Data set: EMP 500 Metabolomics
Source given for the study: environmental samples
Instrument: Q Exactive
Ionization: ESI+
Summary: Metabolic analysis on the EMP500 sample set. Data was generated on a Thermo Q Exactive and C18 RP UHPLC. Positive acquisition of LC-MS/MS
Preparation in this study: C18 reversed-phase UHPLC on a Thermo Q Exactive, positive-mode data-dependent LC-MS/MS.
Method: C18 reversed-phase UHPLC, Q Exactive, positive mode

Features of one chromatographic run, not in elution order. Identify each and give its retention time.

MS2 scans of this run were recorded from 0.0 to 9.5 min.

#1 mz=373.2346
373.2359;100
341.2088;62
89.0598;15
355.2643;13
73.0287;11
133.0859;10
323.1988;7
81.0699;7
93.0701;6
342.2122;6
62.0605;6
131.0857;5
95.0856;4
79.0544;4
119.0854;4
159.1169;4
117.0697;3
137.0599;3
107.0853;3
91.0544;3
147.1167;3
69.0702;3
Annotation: Ion C21H34NaO4+, likely [M+Na]+ of C21H34O4; structure open. (p = 0.95). Elutes at 4.1 min.
Peak formulas, by exact mass: 69.0702 = C5H9+; 73.0287 = C3H5O2+; 79.0544 = C6H7+; 81.0699 = C6H9+; 91.0544 = C7H7+; 93.0701 = C7H9+; 95.0856 = C7H11+; 107.0853 = C8H11+; 117.0697 = C9H9+; 119.0854 = C9H11+; 131.0857 = C10H11+; 137.0599 = C8H9O2+; 147.1167 = C11H15+; 159.1169 = C12H15+; 341.2088 = C20H30NaO3+ (loss of CH4O); 373.2359 = C21H34NaO4+ (precursor)

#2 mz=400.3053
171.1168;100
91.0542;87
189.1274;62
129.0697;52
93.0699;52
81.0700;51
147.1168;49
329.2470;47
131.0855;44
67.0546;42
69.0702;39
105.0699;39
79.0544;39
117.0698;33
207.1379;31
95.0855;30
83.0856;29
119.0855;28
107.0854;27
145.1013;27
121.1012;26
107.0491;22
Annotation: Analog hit: Limaprost | CCCCC(C)CC(O)C=CC1C(O)CC(=O)C1CCCCC=CC(=O)O | [M+NH4]+ | delta +2.0157 | +H2. Formula C22H38O5, [M+NH4]+. The formula is firmer than the structure. Elutes at 3.6 min.
Peak formulas, by exact mass: 67.0546 = C5H7+; 69.0702 = C5H9+; 79.0544 = C6H7+; 81.0700 = C6H9+; 83.0856 = C6H11+; 91.0542 = C7H7+; 93.0699 = C7H9+; 95.0855 = C7H11+; 105.0699 = C8H9+; 107.0491 = C7H7O+; 107.0854 = C8H11+; 117.0698 = C9H9+; 119.0855 = C9H11+; 121.1012 = C9H13+; 129.0697 = C10H9+; 131.0855 = C10H11+; 145.1013 = C11H13+; 147.1168 = C11H15+; 171.1168 = C13H15+

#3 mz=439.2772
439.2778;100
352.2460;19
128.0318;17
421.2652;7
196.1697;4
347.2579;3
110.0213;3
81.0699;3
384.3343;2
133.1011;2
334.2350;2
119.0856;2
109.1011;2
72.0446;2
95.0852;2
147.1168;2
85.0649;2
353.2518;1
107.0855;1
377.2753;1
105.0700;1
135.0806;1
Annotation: Ion C21H40N2NaO6+, likely [M+Na]+ of C21H40N2O6; structure open. Likely class: Carboxylic acids and derivatives. (p = 0.94). Elutes at 4.2 min.
Structure candidates for C21H40N2O6 [M+Na]+, most likely first: 9% CCCCCCCCCCCCCC(O)CC(=O)NCC(=O)NC(CO)C(=O)O (in silico); 7% CC(C)CCCCCCCCCCC(O)CC(=O)NCC(=O)NC(CO)C(=O)O (in silico); 84% not listed
Peak formulas, by exact mass: 72.0446 = C3H6NO+; 81.0699 = C6H9+; 85.0649 = C5H9O+; 95.0852 = C7H11+; 105.0700 = C8H9+; 107.0855 = C8H11+; 109.1011 = C8H13+; 110.0213 = C3H5NNaO2+; 119.0856 = C9H11+; 128.0318 = C3H7NNaO3+; 133.1011 = C10H13+; 135.0806 = C9H11O+; 147.1168 = C11H15+; 196.1697 = C12H22NO+; 334.2350 = C18H33NNaO3+; 352.2460 = C18H35NNaO4+ (loss of C3H5NO2); 421.2652 = C21H38N2NaO5+ (loss of H2O); 439.2778 = C21H40N2NaO6+ (precursor)

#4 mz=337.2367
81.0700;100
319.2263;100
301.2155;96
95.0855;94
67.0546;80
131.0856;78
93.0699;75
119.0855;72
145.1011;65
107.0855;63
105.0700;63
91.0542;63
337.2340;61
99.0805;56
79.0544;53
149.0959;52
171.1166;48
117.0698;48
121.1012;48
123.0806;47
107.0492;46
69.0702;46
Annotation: Formula C20H34O5, ion [M+H-H2O]+. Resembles alprostadil (CCCCCC(O)C=CC1C(O)CC(=O)C1CCCCCCC(=O)O) but not peak for peak; possibly an isomer. Belongs to Lipids and lipid-like molecules / Fatty Acyls. Elutes at 3.6 min.
Peak formulas, by exact mass: 67.0546 = C5H7+; 69.0702 = C5H9+; 79.0544 = C6H7+; 81.0700 = C6H9+; 91.0542 = C7H7+; 93.0699 = C7H9+; 95.0855 = C7H11+; 105.0700 = C8H9+; 107.0492 = C7H7O+; 107.0855 = C8H11+; 117.0698 = C9H9+; 119.0855 = C9H11+; 121.1012 = C9H13+; 131.0856 = C10H11+; 145.1011 = C11H13+; 301.2155 = C20H29O2+ (loss of 2 H2O); 319.2263 = C20H31O3+ (loss of H2O); 337.2340 = C20H33O4+ (precursor)

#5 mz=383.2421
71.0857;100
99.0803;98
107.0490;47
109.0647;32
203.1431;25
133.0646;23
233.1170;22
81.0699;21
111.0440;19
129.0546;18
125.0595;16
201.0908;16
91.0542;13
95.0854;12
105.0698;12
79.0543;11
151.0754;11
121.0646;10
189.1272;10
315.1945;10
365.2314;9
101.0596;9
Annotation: The ion is C21H35O6+. (p = 1.00). Elutes at 3.4 min.
Peak formulas, by exact mass: 71.0857 = C5H11+; 79.0543 = C6H7+; 81.0699 = C6H9+; 91.0542 = C7H7+; 95.0854 = C7H11+; 99.0803 = C6H11O+; 101.0596 = C5H9O2+; 105.0698 = C8H9+; 107.0490 = C7H7O+; 109.0647 = C7H9O+; 111.0440 = C6H7O2+; 121.0646 = C8H9O+; 125.0595 = C7H9O2+; 129.0546 = C6H9O3+; 133.0646 = C9H9O+; 151.0754 = C9H11O2+; 189.1272 = C13H17O+; 201.0908 = C13H13O2+; 203.1431 = C14H19O+; 315.1945 = C20H27O3+ (loss of CH8O3); 365.2314 = C21H33O5+ (loss of H2O)

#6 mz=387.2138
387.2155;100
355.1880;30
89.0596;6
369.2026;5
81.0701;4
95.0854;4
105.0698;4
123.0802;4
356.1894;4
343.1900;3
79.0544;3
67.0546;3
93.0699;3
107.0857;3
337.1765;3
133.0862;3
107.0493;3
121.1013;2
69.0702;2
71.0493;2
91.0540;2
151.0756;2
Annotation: Ion C21H32NaO5+, likely [M+Na]+ of C21H32O5; structure open. (p = 0.99). Elutes at 3.4 min.
Peak formulas, by exact mass: 67.0546 = C5H7+; 69.0702 = C5H9+; 71.0493 = C4H7O+; 79.0544 = C6H7+; 81.0701 = C6H9+; 91.0540 = C7H7+; 93.0699 = C7H9+; 95.0854 = C7H11+; 105.0698 = C8H9+; 107.0493 = C7H7O+; 107.0857 = C8H11+; 121.1013 = C9H13+; 123.0802 = C8H11O+; 151.0756 = C9H11O2+; 355.1880 = C20H28NaO4+ (loss of CH4O); 369.2026 = C21H30NaO4+ (loss of H2O); 387.2155 = C21H32NaO5+ (precursor)

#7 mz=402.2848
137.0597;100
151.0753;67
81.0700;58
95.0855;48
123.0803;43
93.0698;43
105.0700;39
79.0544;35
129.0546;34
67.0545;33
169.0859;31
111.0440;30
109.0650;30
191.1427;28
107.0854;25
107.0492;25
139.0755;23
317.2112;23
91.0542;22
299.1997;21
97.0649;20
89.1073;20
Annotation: Ion C21H40NO6+, likely [M+NH4]+ of C21H36O6; structure open. Likely class: Fatty Acyls. (p = 0.97). Elutes at 3.5 min.
Peak formulas, by exact mass: 67.0545 = C5H7+; 79.0544 = C6H7+; 81.0700 = C6H9+; 91.0542 = C7H7+; 93.0698 = C7H9+; 95.0855 = C7H11+; 97.0649 = C6H9O+; 105.0700 = C8H9+; 107.0492 = C7H7O+; 107.0854 = C8H11+; 109.0650 = C7H9O+; 111.0440 = C6H7O2+; 123.0803 = C8H11O+; 129.0546 = C6H9O3+; 137.0597 = C8H9O2+; 139.0755 = C8H11O2+; 151.0753 = C9H11O2+; 169.0859 = C9H13O3+; 191.1427 = C13H19O+; 299.1997 = C20H27O2+; 317.2112 = C20H29O3+ (loss of CH11NO3)

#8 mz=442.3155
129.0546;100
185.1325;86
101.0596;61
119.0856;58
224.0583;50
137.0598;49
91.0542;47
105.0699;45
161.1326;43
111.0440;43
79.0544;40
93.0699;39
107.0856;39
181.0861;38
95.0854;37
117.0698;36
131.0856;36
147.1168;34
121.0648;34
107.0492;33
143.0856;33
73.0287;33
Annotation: Ion C24H44NO6+, likely [M+NH4]+ of C24H40O6; structure open. (p = 0.92). Elutes at 3.6 min.
Peak formulas, by exact mass: 73.0287 = C3H5O2+; 79.0544 = C6H7+; 91.0542 = C7H7+; 93.0699 = C7H9+; 95.0854 = C7H11+; 101.0596 = C5H9O2+; 105.0699 = C8H9+; 107.0492 = C7H7O+; 107.0856 = C8H11+; 111.0440 = C6H7O2+; 117.0698 = C9H9+; 119.0856 = C9H11+; 121.0648 = C8H9O+; 129.0546 = C6H9O3+; 131.0856 = C10H11+; 137.0598 = C8H9O2+; 143.0856 = C11H11+; 147.1168 = C11H15+; 161.1326 = C12H17+; 181.0861 = C10H13O3+; 185.1325 = C14H17+

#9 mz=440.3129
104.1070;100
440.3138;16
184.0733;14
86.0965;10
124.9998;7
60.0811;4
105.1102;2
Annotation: Ion C21H47NO6P+, likely [M+H]+ of C21H46NO6P; structure open. Likely class: Glycerophospholipids. (p = 0.98). Elutes at 3.8 min.
Peak formulas, by exact mass: 86.0965 = C5H12N+; 104.1070 = C5H14NO+; 124.9998 = C2H6O4P+; 184.0733 = C5H15NO4P+; 440.3138 = C21H47NO6P+ (precursor)

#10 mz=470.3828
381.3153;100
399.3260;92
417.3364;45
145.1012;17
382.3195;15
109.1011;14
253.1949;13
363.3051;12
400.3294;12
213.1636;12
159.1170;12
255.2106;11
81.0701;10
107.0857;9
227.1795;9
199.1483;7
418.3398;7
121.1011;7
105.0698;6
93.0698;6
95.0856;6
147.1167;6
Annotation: Ion C27H52NO5+, likely [M+NH4]+ of C27H48O5; structure open. Likely class: Steroids and steroid derivatives. (p = 0.99). Elutes at 3.5 min.
Structure candidates for C27H48O5 [M+NH4]+, most likely first: 14% 5beta-Bufol, CC(CCCC(C)(O)CO)C1CCC2C3C(O)CC4CC(O)CCC4(C)C3CC(O)C12C; 8% 5b-Cholestane-3a,7a,12a,24,25-pentol, CC(CCC(O)C(C)(C)O)C1CCC2C3C(O)CC4CC(O)CCC4(C)C3CC(O)C12C; 5% 5b-Cholestane-3a,7a,12a,23R,25-pentol, CC(CC(O)CC(C)(C)O)C1CCC2C3C(O)CC4CC(O)CCC4(C)C3CC(O)C12C; 4% 5beta-cholestane-3alpha,7alpha,12alpha,24,26-pentol, CC(CO)C(O)CCC(C)C1CCC2C3C(O)CC4CC(O)CCC4(C)C3CC(O)C12C; 69% not listed
Peak formulas, by exact mass: 81.0701 = C6H9+; 93.0698 = C7H9+; 95.0856 = C7H11+; 105.0698 = C8H9+; 107.0857 = C8H11+; 109.1011 = C8H13+; 121.1011 = C9H13+; 145.1012 = C11H13+; 147.1167 = C11H15+; 159.1170 = C12H15+; 199.1483 = C15H19+; 213.1636 = C16H21+; 227.1795 = C17H23+; 253.1949 = C19H25+; 255.2106 = C19H27+; 381.3153 = C27H41O+ (loss of H11NO4); 399.3260 = C27H43O2+ (loss of H9NO3); 417.3364 = C27H45O3+ (loss of 2 H2O + NH3)

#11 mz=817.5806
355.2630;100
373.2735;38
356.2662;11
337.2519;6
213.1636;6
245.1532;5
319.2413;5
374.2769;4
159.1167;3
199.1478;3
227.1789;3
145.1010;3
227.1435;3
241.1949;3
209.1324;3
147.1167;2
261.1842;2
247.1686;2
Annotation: The ion is C48H81O10+. Likely class: Steroids and steroid derivatives. (p = 1.00). Elutes at 3.4 min.
Structure candidates for C24H40O5 [2M+H]+, most likely first: 30% Muricholic acid, CC(CCC(=O)O)C1CCC2C3C(O)C(O)C4CC(O)CCC4(C)C3CCC12C; 70% not listed
Peak formulas, by exact mass: 213.1636 = C16H21+; 245.1532 = C16H21O2+; 319.2413 = C24H31+; 337.2519 = C24H33O+; 355.2630 = C24H35O2+; 373.2735 = C24H37O3+

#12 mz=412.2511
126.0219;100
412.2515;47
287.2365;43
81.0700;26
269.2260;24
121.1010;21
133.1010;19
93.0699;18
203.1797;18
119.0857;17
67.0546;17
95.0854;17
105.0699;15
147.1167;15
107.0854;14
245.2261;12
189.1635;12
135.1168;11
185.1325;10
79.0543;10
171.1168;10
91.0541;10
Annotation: C22H37NO4S, seen as [M+H]+: FA 20:4 amide of taurine. Double-bond position and branching are not determined. Class: N-acyl amide. Elutes at 4.4 min.
Peak formulas, by exact mass: 67.0546 = C5H7+; 79.0543 = C6H7+; 81.0700 = C6H9+; 91.0541 = C7H7+; 93.0699 = C7H9+; 95.0854 = C7H11+; 105.0699 = C8H9+; 107.0854 = C8H11+; 119.0857 = C9H11+; 121.1010 = C9H13+; 126.0219 = C2H8NO3S+; 133.1010 = C10H13+; 135.1168 = C10H15+; 147.1167 = C11H15+; 171.1168 = C13H15+; 185.1325 = C14H17+; 189.1635 = C14H21+; 203.1797 = C15H23+; 245.2261 = C18H29+; 269.2260 = C20H29+; 287.2365 = C20H31O+; 412.2515 = C22H38NO4S+ (precursor)

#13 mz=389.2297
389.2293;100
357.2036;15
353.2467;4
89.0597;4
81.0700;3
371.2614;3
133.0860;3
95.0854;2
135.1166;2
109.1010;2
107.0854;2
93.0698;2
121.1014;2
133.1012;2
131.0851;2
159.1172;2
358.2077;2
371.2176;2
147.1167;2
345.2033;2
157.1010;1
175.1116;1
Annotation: Ion C21H34NaO5+, likely [M+Na]+ of C21H34O5; structure open. (p = 0.99). Elutes at 3.6 min.
Peak formulas, by exact mass: 81.0700 = C6H9+; 93.0698 = C7H9+; 95.0854 = C7H11+; 107.0854 = C8H11+; 109.1010 = C8H13+; 121.1014 = C9H13+; 131.0851 = C10H11+; 133.1012 = C10H13+; 135.1166 = C10H15+; 147.1167 = C11H15+; 157.1010 = C12H13+; 159.1172 = C12H15+; 175.1116 = C12H15O+; 345.2033 = C19H30NaO4+ (loss of C2H4O); 357.2036 = C20H30NaO4+ (loss of CH4O); 371.2176 = C21H32NaO4+ (loss of H2O); 389.2293 = C21H34NaO5+ (precursor)

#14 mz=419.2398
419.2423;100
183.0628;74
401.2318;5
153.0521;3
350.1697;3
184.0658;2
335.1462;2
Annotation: Ion C22H36NaO6+, likely [M+Na]+ of C22H36O6; structure open. (p = 0.99). Elutes at 3.6 min.
Peak formulas, by exact mass: 153.0521 = C6H10NaO3+; 183.0628 = C7H12NaO4+; 401.2318 = C22H34NaO5+ (loss of H2O); 419.2423 = C22H36NaO6+ (precursor)

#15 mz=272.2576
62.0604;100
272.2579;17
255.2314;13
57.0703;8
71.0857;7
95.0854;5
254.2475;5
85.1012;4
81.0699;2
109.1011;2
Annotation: [M+H]+ of Myristoyl Ethanolamide (C16H33NO2); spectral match. CCCCCCCCCCCCCC(=O)NCCO In shorthand, NAE 14:0. Chain isomers are possible. (Organic nitrogen compounds / Organonitrogen compounds). Elutes at 4.5 min.
Peak formulas, by exact mass: 57.0703 = C4H9+; 62.0604 = C2H8NO+; 71.0857 = C5H11+; 81.0699 = C6H9+; 85.1012 = C6H13+; 95.0854 = C7H11+; 254.2475 = C16H32NO+ (loss of H2O); 272.2579 = C16H34NO2+ (precursor)

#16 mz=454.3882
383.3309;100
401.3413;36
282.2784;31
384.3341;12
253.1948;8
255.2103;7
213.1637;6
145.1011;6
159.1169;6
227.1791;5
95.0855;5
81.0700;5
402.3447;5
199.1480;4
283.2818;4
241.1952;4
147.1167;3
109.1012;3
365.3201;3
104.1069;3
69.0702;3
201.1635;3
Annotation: The ion is C27H52NO4+. Likely class: Steroids and steroid derivatives. (p = 1.00). Elutes at 4.2 min.
Peak formulas, by exact mass: 81.0700 = C6H9+; 95.0855 = C7H11+; 145.1011 = C11H13+; 159.1169 = C12H15+; 213.1637 = C16H21+; 227.1791 = C17H23+; 282.2784 = C18H36NO+; 383.3309 = C27H43O+ (loss of H9NO3); 401.3413 = C27H45O2+ (loss of 2 H2O + NH3)

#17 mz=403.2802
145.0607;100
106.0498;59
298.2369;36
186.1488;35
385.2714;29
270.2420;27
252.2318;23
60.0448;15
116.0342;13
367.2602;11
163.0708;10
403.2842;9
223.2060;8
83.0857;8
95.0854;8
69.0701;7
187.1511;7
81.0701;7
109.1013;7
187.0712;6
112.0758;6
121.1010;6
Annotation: Ion C20H39N2O6+, likely [M+H]+ of C20H38N2O6; structure open. Likely class: Carboxylic acids and derivatives. (p = 0.97). Elutes at 3.9 min.
Structure candidates for C20H38N2O6 [M+H]+, most likely first: 12% CC(C)CCCCCCCCCC(O)CC(=O)NCC(=O)NC(CO)C(=O)O (in silico); 6% CCCCCCCCCCCCC(O)CC(=O)NCC(=O)NC(CO)C(=O)O (in silico); 82% not listed
Peak formulas, by exact mass: 60.0448 = C2H6NO+; 69.0701 = C5H9+; 81.0701 = C6H9+; 83.0857 = C6H11+; 95.0854 = C7H11+; 106.0498 = C3H8NO3+; 109.1013 = C8H13+; 112.0758 = C6H10NO+; 116.0342 = C4H6NO3+; 121.1010 = C9H13+; 145.0607 = C5H9N2O3+; 163.0708 = C5H11N2O4+; 186.1488 = C10H20NO2+; 187.0712 = C7H11N2O4+; 223.2060 = C15H27O+; 252.2318 = C16H30NO+; 270.2420 = C16H32NO2+; 298.2369 = C17H32NO3+; 367.2602 = C20H35N2O4+ (loss of 2 H2O); 385.2714 = C20H37N2O5+ (loss of H2O); 403.2842 = C20H39N2O6+ (precursor)

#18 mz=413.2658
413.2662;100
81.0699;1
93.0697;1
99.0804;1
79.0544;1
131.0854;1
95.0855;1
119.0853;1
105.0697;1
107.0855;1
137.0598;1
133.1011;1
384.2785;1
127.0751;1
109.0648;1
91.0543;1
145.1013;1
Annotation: Ion C24H38NaO4+, likely [M+Na]+ of C24H38O4; structure open. (p = 0.91). Elutes at 3.8 min.
Structure candidates for C24H38O4 [M+Na]+, most likely first: 25% Apocholic acid, CC(CCC(=O)O)C1CCC2=C3CCC4CC(O)CCC4(C)C3CC(O)C21C; 7% 3a,7k-chenodeoxy-cholic-acid, CC(CCC(=O)O)C1CCC2C3C(=O)CC4CC(O)CCC4(C)C3CCC12C; 68% not listed
Peak formulas, by exact mass: 79.0544 = C6H7+; 81.0699 = C6H9+; 91.0543 = C7H7+; 93.0697 = C7H9+; 95.0855 = C7H11+; 99.0804 = C6H11O+; 105.0697 = C8H9+; 107.0855 = C8H11+; 109.0648 = C7H9O+; 119.0853 = C9H11+; 127.0751 = C7H11O2+; 131.0854 = C10H11+; 133.1011 = C10H13+; 137.0598 = C8H9O2+; 145.1013 = C11H13+; 413.2662 = C24H38NaO4+ (precursor)

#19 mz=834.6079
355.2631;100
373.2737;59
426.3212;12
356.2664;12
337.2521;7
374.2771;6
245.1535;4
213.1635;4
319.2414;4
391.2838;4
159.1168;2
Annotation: The ion is C48H84NO10+. (p = 0.95). Elutes at 3.4 min.
Peak formulas, by exact mass: 213.1635 = C16H21+; 245.1535 = C16H21O2+; 337.2521 = C24H33O+; 355.2631 = C24H35O2+; 373.2737 = C24H37O3+; 426.3212 = C24H44NO5+

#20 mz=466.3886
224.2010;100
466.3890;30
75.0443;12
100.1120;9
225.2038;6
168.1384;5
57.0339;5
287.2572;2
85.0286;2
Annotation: Ion formula probably C28H52NO4+. (p = 0.75). Elutes at 4.3 min.
Peak formulas, by exact mass: 57.0339 = C3H5O+; 75.0443 = C3H7O2+; 100.1120 = C6H14N+; 168.1384 = C10H18NO+; 224.2010 = C14H26NO+; 466.3890 = C28H52NO4+ (precursor)

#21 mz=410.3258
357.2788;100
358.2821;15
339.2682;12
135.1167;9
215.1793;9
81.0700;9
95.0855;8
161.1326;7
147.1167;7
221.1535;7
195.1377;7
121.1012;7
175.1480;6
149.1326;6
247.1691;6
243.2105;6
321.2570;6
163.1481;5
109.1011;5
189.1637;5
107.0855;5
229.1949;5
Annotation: Neutral formula C24H40O4 ([M+NH4]+); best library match Deoxycholic acid, SMILES CC(CCC(=O)O)C1CCC2C3CCC4CC(O)CCC4(C)C3CC(O)C12C. Could also be ChenoDeoxyCholic acid (CC(CCC(=O)O)C1CCC2C3C(O)CC4CC(O)CCC4(C)C3CCC12C). Belongs to Steroids and steroid derivatives. Elutes at 4.0 min.
Peak formulas, by exact mass: 81.0700 = C6H9+; 95.0855 = C7H11+; 107.0855 = C8H11+; 109.1011 = C8H13+; 121.1012 = C9H13+; 135.1167 = C10H15+; 147.1167 = C11H15+; 149.1326 = C11H17+; 161.1326 = C12H17+; 163.1481 = C12H19+; 175.1480 = C13H19+; 189.1637 = C14H21+; 195.1377 = C12H19O2+; 215.1793 = C16H23+; 221.1535 = C14H21O2+; 321.2570 = C24H33+ (loss of H11NO4); 339.2682 = C24H35O+ (loss of H9NO3); 357.2788 = C24H37O2+ (loss of 2 H2O + NH3)
